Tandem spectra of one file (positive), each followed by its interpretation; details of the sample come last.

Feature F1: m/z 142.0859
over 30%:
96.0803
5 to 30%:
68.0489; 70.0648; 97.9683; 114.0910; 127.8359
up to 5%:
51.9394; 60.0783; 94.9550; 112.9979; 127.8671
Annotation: Composition C7H12NO2+; not identified further. Likely class: Carboxylic acids and derivatives. Estimated probability 1.00. RT = 67 s.
Assigned peaks: m/z 114.0910 C6H12NO+ (loss of CO) | m/z 96.0803 C6H10N+ (loss of CH2O2) | m/z 70.0648 C4H8N+ (loss of C3H4O2) | m/z 68.0489 C4H6N+ (loss of C3H6O2)

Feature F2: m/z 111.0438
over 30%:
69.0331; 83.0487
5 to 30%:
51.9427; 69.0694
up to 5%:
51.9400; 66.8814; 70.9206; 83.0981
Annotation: Composition C6H7O2+; not identified further. Estimated probability 0.98. RT = 244 s.
Assigned peaks: m/z 83.0487 C5H7O+ (loss of CO) | m/z 69.0331 C4H5O+ (loss of C2H2O)

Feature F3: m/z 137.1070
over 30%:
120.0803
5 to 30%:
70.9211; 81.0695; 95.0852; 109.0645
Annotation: Composition C8H13N2+; not identified further. Estimated probability 1.00. RT = 267 s.
Assigned peaks: m/z 120.0803 C8H10N+ (loss of NH3) | m/z 95.0852 C7H11+ (loss of CH2N2) | m/z 81.0695 C6H9+ (loss of C2H4N2)

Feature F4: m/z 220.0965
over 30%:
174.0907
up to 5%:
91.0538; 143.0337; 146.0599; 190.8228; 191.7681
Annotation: Composition C12H14NO3+; not identified further. Estimated probability 0.99. RT = 301 s.
Assigned peaks: m/z 174.0907 C11H12NO+ (loss of CH2O2) | m/z 91.0538 C7H7+ (loss of C5H7NO3)

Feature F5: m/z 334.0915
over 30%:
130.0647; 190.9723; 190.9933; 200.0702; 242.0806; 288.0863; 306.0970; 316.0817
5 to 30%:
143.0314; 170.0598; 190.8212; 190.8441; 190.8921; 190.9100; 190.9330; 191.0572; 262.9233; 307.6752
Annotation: Composition C16H16NO7+; not identified further. Estimated probability 0.99. RT = 327 s.
Assigned peaks: m/z 316.0817 C16H14NO6+ (loss of H2O) | m/z 306.0970 C15H16NO6+ (loss of CO) | m/z 288.0863 C15H14NO5+ (loss of CH2O2) | m/z 242.0806 C14H12NO3+ (loss of C2H4O4) | m/z 200.0702 C12H10NO2+ (loss of C4H6O5) | m/z 191.0572 C10H9NO3+• | m/z 170.0598 C11H8NO+ (loss of C5H8O6) | m/z 130.0647 C9H8N+

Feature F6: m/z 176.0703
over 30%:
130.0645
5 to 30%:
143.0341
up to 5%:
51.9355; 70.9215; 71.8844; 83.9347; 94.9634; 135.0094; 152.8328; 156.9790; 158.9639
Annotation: C10H10NO2+; most likely C10H9NO2 as [M+H]+. No structure assigned. Estimated probability 0.96. RT = 341 s.
Structure candidates for C10H9NO2 [M+H]+, most likely first: Indole-3-acetic acid, O=C(O)Cc1c[nH]c2ccccc12 (0.13) | not listed (0.87)
Assigned peaks: m/z 130.0645 C9H8N+ (loss of CH2O2)

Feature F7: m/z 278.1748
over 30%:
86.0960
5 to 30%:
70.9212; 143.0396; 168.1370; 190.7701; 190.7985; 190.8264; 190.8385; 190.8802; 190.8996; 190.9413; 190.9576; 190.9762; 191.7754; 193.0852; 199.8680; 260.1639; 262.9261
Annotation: Composition C16H24NO3+; not identified further. Estimated probability 0.97. RT = 412 s.
Assigned peaks: m/z 260.1639 C16H22NO2+ (loss of H2O) | m/z 193.0852 C11H13O3+ (loss of C5H11N) | m/z 168.1370 C10H18NO+ (loss of C6H6O2) | m/z 86.0960 C5H12N+ (loss of C11H12O3)

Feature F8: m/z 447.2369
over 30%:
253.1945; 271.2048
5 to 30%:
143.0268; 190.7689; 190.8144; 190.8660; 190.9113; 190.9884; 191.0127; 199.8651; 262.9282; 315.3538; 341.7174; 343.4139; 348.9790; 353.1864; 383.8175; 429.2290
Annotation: Composition C25H35O7+; not identified further. Estimated probability 0.95. RT = 445 s.
Assigned peaks: m/z 271.2048 C19H27O+ (loss of C6H8O6) | m/z 253.1945 C19H25+ (loss of C6H10O7)

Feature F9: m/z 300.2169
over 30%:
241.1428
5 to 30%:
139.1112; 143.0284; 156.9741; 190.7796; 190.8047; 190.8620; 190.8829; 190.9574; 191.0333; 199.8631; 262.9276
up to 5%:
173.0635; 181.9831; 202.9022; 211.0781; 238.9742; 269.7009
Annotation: Composition C16H30NO4+; not identified further. Estimated probability 0.94. RT = 452 s.
Assigned peaks: m/z 241.1428 C13H21O4+ (loss of C3H9N) | m/z 139.1112 C9H15O+ (loss of C7H15NO3)

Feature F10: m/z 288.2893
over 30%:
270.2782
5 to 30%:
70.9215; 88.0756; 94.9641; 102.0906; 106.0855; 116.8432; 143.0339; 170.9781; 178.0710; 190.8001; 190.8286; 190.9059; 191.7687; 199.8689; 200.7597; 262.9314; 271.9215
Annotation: Composition C17H38NO2+; not identified further. Estimated probability 0.99. RT = 560 s.
Structure candidates for C17H34O2 [M+NH4]+, most likely first: Methyl hexadecanoate, CCCCCCCCCCCCCCCC(=O)OC (0.30) | FA 17:0, CCCCCCCCCCCCCCCCC(=O)O (0.13) | not listed (0.57)
Assigned peaks: m/z 270.2782 C17H36NO+ (loss of H2O) | m/z 106.0855 C4H12NO2+ (loss of C13H26) | m/z 102.0906 C5H12NO+ (loss of C12H26O) | m/z 88.0756 C4H10NO+

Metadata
Source: Homo sapiens
Instrument: LTQ Orbitrap
Sample: treatment: bilberry (Vaccinium myrtillus) supplement; time: 30 min; material: urine; method: positive ionization, DDA, LTQ Orbitrap
Data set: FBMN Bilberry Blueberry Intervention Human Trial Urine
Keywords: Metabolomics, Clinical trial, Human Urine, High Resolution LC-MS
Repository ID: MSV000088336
